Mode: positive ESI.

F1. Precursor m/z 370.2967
strong (>30%): 322.274 [C20H36NO2+ loss of CH4O2] 352.285 [C21H38NO3+ loss of H2O]
medium (5-30%): 81.071 [C6H9+] 82.066 [C5H8N+] 93.070 [C7H9+] 95.086 [C7H11+] 102.055 [C4H8NO2+] 109.102 [C8H13+] 121.102 [C9H13+] 128.071 [C6H10NO2+] 276.269 [C19H34N+ loss of C2H6O4] 288.268 [C20H34N+ loss of CH6O4] 306.279 [C20H36NO+ loss of CH2O2 + H2O] 334.274 [C21H36NO2+ loss of 2 H2O]
Interpretation: Best ion formula, uncertain: C21H40NO4+. tR 8.6 min.

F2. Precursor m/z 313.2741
strong (>30%): 81.071 [C6H9+] 83.086 [C6H11+] 93.070 [C7H9+] 95.086 [C7H11+] 97.102 [C7H13+] 107.086 [C8H11+] 109.102 [C8H13+] 111.117 [C8H15+] 121.102 [C9H13+ loss of C10H24O3] 133.101 [C10H13+ loss of C9H24O3] 135.117 [C10H15+ loss of C9H22O3] 149.133 [C11H17+ loss of C8H20O3] 245.226 [C18H29+ loss of CH8O3] 263.237 [C18H31O+ loss of CH6O2]
Interpretation: Ion formula C19H37O3+; adduct and structure open. Likely class: Fatty Acyls. tR 9.0 min.

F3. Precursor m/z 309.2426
strong (>30%): 81.071 [C6H9+] 121.102 [C9H13+ loss of C10H20O3] 135.117 [C10H15+ loss of C9H18O3] 277.216 [C18H29O2+ loss of CH4O] 309.243 [precursor]
medium (5-30%): 79.055 [C6H7+] 93.070 [C7H9+] 95.086 [C7H11+] 107.086 [C8H11+] 133.101 [C10H13+ loss of C9H20O3] 147.117 [C11H15+ loss of C8H18O3] 149.133 [C11H17+ loss of C8H16O3] 151.112 [C10H15O+ loss of C9H18O2] 259.206 [C18H27O+ loss of CH6O2]
Interpretation: Ion formula C19H33O3+; adduct and structure open. Likely class: Fatty Acyls. tR 8.8 min.

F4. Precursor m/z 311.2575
strong (>30%): 81.071 [C6H9+] 95.086 [C7H11+] 109.102 [C8H13+] 121.102 [C9H13+ loss of C10H22O3]
medium (5-30%): 83.086 [C6H11+] 93.070 [C7H9+] 107.086 [C8H11+] 123.117 [C9H15+ loss of C10H20O3] 133.101 [C10H13+ loss of C9H22O3] 135.117 [C10H15+ loss of C9H20O3] 147.117 [C11H15+ loss of C8H20O3] 161.133 [C12H17+ loss of C7H18O3] 261.221 [C18H29O+ loss of CH6O2] 279.232 [C18H31O2+ loss of CH4O]
Interpretation: Ion formula C19H35O3+; adduct and structure open. tR 8.6 min.

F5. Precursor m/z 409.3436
strong (>30%): 84.081 [C5H10N+] 409.343 [precursor]
medium (5-30%): 130.087 [C6H12NO2+] 147.113 [C6H15N2O2+] 346.311 [C23H40NO+ loss of CH5NO2]
weak (<5%): 129.102 331.311 356.267 373.322 391.332
Interpretation: Ion C24H45N2O3+, likely [M+H]+ of C24H44N2O3; structure open. Likely class: Carboxylic acids and derivatives. tR 8.9 min.

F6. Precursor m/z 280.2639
strong (>30%): 280.264 [precursor]
medium (5-30%): 81.071 [C6H9+ loss of C12H25NO] 95.086 [C7H11+ loss of C11H23NO] 250.253 [C17H32N+ loss of CH2O] 262.253 [C18H32N+ loss of H2O]
weak (<5%): 79.055 [C6H7+] 82.066 [C5H8N+ loss of C13H26O] 83.086 [C6H11+ loss of C12H23NO] 91.055 [C7H7+ loss of C11H27NO] 93.071 [C7H9+ loss of C11H25NO] 107.086 [C8H11+ loss of C10H23NO] 109.102 [C8H13+ loss of C10H21NO] 119.086 [C9H11+ loss of C9H23NO] 121.102 [C9H13+ loss of C9H21NO]
Interpretation: Ion formula C18H34NO+; adduct and structure open. tR 8.3 min.

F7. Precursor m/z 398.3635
strong (>30%): 184.206 [C12H26N+]
medium (5-30%): 128.144 [C8H18N+] 198.222 [C13H28N+] 398.364 [precursor]
weak (<5%): 96.045 114.128 142.159 170.190 270.243 [C16H32NO2+ loss of C8H16O] 284.258
Interpretation: Best ion formula, uncertain: C24H48NO3+. tR 8.9 min.

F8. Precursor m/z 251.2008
strong (>30%): 81.071 [C6H9+ loss of C10H18O2] 95.086 [C7H11+ loss of C9H16O2] 109.102 [C8H13+ loss of C8H14O2] 123.117 [C9H15+ loss of C7H12O2] 233.190 [C16H25O+ loss of H2O] 251.201 [precursor]
medium (5-30%): 79.055 [C6H7+ loss of C10H20O2] 93.071 [C7H9+ loss of C9H18O2] 97.102 [C7H13+ loss of C9H14O2] 107.086 [C8H11+ loss of C8H16O2] 121.102 [C9H13+ loss of C7H14O2] 133.101 [C10H13+ loss of C6H14O2] 135.117 [C10H15+ loss of C6H12O2] 215.180 [C16H23+ loss of 2 H2O]
Interpretation: Ion formula C16H27O2+; adduct and structure open. tR 8.2 min.

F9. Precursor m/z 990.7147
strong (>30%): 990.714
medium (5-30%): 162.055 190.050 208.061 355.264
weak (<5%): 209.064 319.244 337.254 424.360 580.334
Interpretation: Not annotated. tR 8.5 min.

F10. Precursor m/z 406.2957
strong (>30%): 325.253 [C23H33O+ loss of CH7NO3] 371.259 [C24H35O3+ loss of H2O + NH3]
medium (5-30%): 145.101 [C11H13+] 147.117 [C11H15+] 307.242 [C23H31+ loss of CH9NO4] 335.237 [C24H31O+ loss of H9NO3] 353.248 [C24H33O2+ loss of 2 H2O + NH3] 389.269 [C24H37O4+ loss of NH3]
weak (<5%): 159.117 161.133 165.128 [C11H17O+] 199.148 211.148 213.164
Interpretation: Ion formula C24H40NO4+; adduct and structure open. Likely class: Steroids and steroid derivatives. tR 8.2 min.

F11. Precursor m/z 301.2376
strong (>30%): 81.071 [C6H9+] 95.086 [C7H11+] 109.102 [C8H13+ loss of C9H20O4] 233.190 [C16H25O+ loss of CH8O3] 251.201 [C16H27O2+ loss of CH6O2]
medium (5-30%): 97.102 [C7H13+] 107.086 [C8H11+ loss of C9H22O4] 121.102 [C9H13+ loss of C8H20O4] 123.117 [C9H15+ loss of C8H18O4] 125.096 [C8H13O+ loss of C9H20O3] 133.101 [C10H13+ loss of C7H20O4] 135.117 [C10H15+ loss of C7H18O4] 215.180 [C16H23+ loss of CH10O4] 269.211 [C16H29O3+ loss of CH4O]
Interpretation: Ion formula C17H33O4+; adduct and structure open. Likely class: Fatty Acyls. tR 8.2 min.

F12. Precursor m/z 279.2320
strong (>30%): 81.071 [C6H9+ loss of C12H22O2] 95.086 [C7H11+ loss of C11H20O2] 109.102 [C8H13+ loss of C10H18O2] 121.102 [C9H13+ loss of C9H18O2] 261.222 [C18H29O+ loss of H2O] 279.232 [precursor]
medium (5-30%): 83.086 [C6H11+ loss of C12H20O2] 93.070 [C7H9+ loss of C11H22O2] 107.086 [C8H11+ loss of C10H20O2] 123.117 [C9H15+ loss of C9H16O2] 135.117 [C10H15+ loss of C8H16O2] 137.133 [C10H17+ loss of C8H14O2] 147.117 [C11H15+ loss of C7H16O2] 161.133 [C12H17+ loss of C6H14O2]
Interpretation: Ion formula C18H31O2+; adduct and structure open. Likely class: Fatty Acyls. tR 8.4 min.

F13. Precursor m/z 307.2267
strong (>30%): 275.201 [C18H27O2+ loss of CH4O]
medium (5-30%): 81.071 [C6H9+] 91.055 [C7H7+] 93.071 [C7H9+] 95.086 [C7H11+] 107.086 [C8H11+] 119.086 [C9H11+ loss of C10H20O3] 121.102 [C9H13+ loss of C10H18O3] 131.086 [C10H11+ loss of C9H20O3] 133.101 [C10H13+ loss of C9H18O3] 145.101 [C11H13+ loss of C8H18O3] 147.117 [C11H15+ loss of C8H16O3] 149.096 [C10H13O+ loss of C9H18O2] 307.227 [precursor]
Interpretation: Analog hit: FA 18:2;O3 | [M+H-2H2O]+ | delta +14.0157 | +CH2. That gives C19H31O3+. Probably one more CH2 (methylated form or homolog); the site is not known. The formula is firmer than the structure. tR 8.2 min.

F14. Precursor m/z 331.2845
strong (>30%): 81.071 [C6H9+] 83.086 [C6H11+] 95.086 [C7H11+] 97.102 [C7H13+] 109.102 [C8H13+] 111.117 [C8H15+] 121.102 [C9H13+] 133.101 [C10H13+ loss of C9H26O4] 135.117 [C10H15+ loss of C9H24O4] 147.117 [C11H15+ loss of C8H24O4] 149.133 [C11H17+ loss of C8H22O4] 245.227 [C18H29+ loss of CH10O4] 263.237 [C18H31O+ loss of CH8O3] 281.248 [C18H33O2+ loss of CH6O2]
Interpretation: Ion C19H39O4+, likely [M+H]+ of C19H38O4; structure open. tR 8.9 min.
Possible structures for C19H38O4 [M+H]+ (probability): methyl 10,18-dihydroxyoctadecanoate, COC(=O)CCCCCCCCC(O)CCCCCCCCO, p=17%; methyl 9,18-dihydroxyoctadecanoate, COC(=O)CCCCCCCC(O)CCCCCCCCCO, p=16%; methyl 9,10-dihydroxyoctadecanoate, CCCCCCCCC(O)C(O)CCCCCCCC(=O)OC, p=6%; none of these, p=61%

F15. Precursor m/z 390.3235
strong (>30%): 86.061 [C4H8NO+] 132.066 [C5H10NO3+] 390.323 [precursor]
medium (5-30%): 88.076 [C4H10NO+] 90.056 [C3H8NO2+] 102.056 [C4H8NO2+] 104.071 [C4H10NO2+] 308.295 [C20H38NO+ loss of CH6O4] 326.306 [C20H40NO2+ loss of CH2O2 + H2O] 337.253 344.316 [C20H42NO3+ loss of CH2O2] 354.300 [C21H40NO3+ loss of 2 H2O] 355.263 372.311 [C21H42NO4+ loss of H2O]
Interpretation: Ion C21H44NO5+, likely [M+H]+ of C21H43NO5; structure open. tR 8.7 min.
Possible structures for C21H43NO5 [M+H]+ (probability): CCCCCCCCCCCCCCC(O)C(O)C(CO)NC(C)C(=O)O (in silico), p=18%; none of these, p=82%

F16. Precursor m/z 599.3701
strong (>30%): 146.060 [C9H8NO+] 174.055 [C10H8NO2+] 192.066 [C10H10NO3+] 355.263 [C24H35O2+]
weak (<5%): 145.101 159.117 199.148 209.133 213.164 227.143 245.154 319.243 337.253 373.275
Interpretation: Ion C34H51N2O7+, likely [M+NH4]+ of C34H47NO7; structure open. Likely class: Steroids and steroid derivatives. tR 8.9 min.
Possible structures for C34H47NO7 [M+NH4]+ (probability): CC(CCC(=O)O)C1CCC2C3C(O)CC4CC(OC(=O)CC5C(=O)Nc6ccccc65)CCC4(C)C3CC(O)C12C (in silico), p=15%; none of these, p=85%

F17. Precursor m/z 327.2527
strong (>30%): 141.128 [C9H17O+ loss of C10H18O3] 277.216 [C18H29O2+ loss of CH6O2] 295.227 [C18H31O3+ loss of CH4O]
medium (5-30%): 81.071 [C6H9+] 93.070 [C7H9+] 95.086 [C7H11+] 99.081 [C6H11O+] 107.086 [C8H11+] 109.102 [C8H13+] 121.102 [C9H13+] 135.117 [C10H15+ loss of C9H20O4] 161.133 [C12H17+ loss of C7H18O4] 169.123 [C10H17O2+ loss of C9H18O2] 255.211 [C19H27+ loss of H8O4]
Interpretation: Ion C19H35O4+, likely [M+H]+ of C19H34O4; structure open. tR 8.6 min.
Possible structures for C19H34O4 [M+H]+ (probability): CCCCCC(=O)CCCC(=O)CCCCCCCC(=O)OC (in silico), p=12%; none of these, p=88%

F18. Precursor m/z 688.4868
strong (>30%): 131.071 [C6H11O3+]
medium (5-30%): 103.076 [C5H11O2+] 117.091 [C6H13O2+] 189.112 [C9H17O4+] 280.264 [C18H34NO+]
weak (<5%): 85.066 115.076 175.133 [C9H19O3+] 247.154 298.274
Interpretation: Ion C33H70NO13+, likely [M+NH4]+ of C33H66O13; structure open. tR 8.1 min.
Possible structures for C33H66O13 [M+NH4]+ (probability): CC(O)COC(C)COC(C)COC(C)COC(C)COC(C)COC(C)COC(C)COC(C)COC(C)COC(C)C(=O)O (in silico), p=12%; CC(O)COC(C)COC(C)COC(C)COC(C)COC(C)COC(C)COC(C)COC(C)COC(C)COCCC(=O)O, p=6%; none of these, p=82%

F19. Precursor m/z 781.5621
strong (>30%): 337.253 [C24H33O+] 355.263 [C24H35O2+] 373.274 [C24H37O3+]
medium (5-30%): 213.164 [C16H21+] 319.242 [C24H31+]
weak (<5%): 121.102 147.117 159.117 199.148 211.148 227.179 241.159 285.221 313.216
Interpretation: Ion formula C48H77O8+; adduct and structure open. Likely class: Steroids and steroid derivatives. tR 8.7 min.

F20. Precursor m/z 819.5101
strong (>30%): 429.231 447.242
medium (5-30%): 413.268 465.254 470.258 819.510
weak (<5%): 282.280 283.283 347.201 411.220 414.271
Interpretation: Unassigned. tR 8.7 min.

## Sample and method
Organism or sample type: Mus musculus
Acquired on: Q Exactive
Study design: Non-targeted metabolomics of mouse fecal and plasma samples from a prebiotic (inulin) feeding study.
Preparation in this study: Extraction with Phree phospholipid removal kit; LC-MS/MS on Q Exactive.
Treatment: inulin prebiotic
Extract: Phree phospholipid removal kit
Material: feces
Data set: Plasma and Fecal Samples
MassIVE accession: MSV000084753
